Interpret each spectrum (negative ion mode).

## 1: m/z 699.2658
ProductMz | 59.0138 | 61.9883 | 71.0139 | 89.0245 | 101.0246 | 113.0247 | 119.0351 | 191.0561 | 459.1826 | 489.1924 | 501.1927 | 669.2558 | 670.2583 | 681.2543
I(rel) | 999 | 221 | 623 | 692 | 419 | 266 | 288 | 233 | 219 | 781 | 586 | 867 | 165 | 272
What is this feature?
The ion is C36H43O14-. (p = 0.99). CE 27.5.

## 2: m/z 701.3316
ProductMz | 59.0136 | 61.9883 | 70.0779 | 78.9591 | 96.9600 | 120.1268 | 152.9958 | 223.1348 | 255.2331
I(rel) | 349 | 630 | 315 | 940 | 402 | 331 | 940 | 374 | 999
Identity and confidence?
Unassigned. CE 27.5.

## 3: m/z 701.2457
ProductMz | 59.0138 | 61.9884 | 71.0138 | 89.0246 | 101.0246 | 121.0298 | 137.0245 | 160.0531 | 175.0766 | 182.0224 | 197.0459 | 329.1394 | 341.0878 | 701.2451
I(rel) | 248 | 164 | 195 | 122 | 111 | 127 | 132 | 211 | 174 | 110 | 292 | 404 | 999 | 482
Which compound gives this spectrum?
Main product ions: 341.0878 C15H17O9-, 329.1394 C19H21O5-, 197.0459 C9H9O5-. The ion is C35H41O15-. (p = 1.00). CE 27.5.

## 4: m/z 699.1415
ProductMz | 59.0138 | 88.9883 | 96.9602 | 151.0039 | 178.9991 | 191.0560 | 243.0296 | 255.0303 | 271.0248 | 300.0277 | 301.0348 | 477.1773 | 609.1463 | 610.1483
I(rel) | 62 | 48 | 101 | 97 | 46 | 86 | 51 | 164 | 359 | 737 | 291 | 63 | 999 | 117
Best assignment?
Likely formula C28H30O18 ([M+HCOO]-, ion C29H31O20-). (p = 0.91). CE 27.5.

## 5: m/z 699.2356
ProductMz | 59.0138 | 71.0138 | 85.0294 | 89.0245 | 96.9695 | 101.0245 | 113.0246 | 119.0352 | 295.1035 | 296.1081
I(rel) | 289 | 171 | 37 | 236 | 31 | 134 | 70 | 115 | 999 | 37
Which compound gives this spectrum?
Fragments: 295.1035 C11H19O9-, 89.0245 C3H5O3-, 59.0138 C2H3O2-. Ion formula probably C28H43O20-. (p = 0.61). CE 27.5.

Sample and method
Study organism: Ilex latifolia
Mass spectrometer: Q Exactive
Dataset: Reference metabolome of Ilex latifolia, several tissues, redundant spectra removed
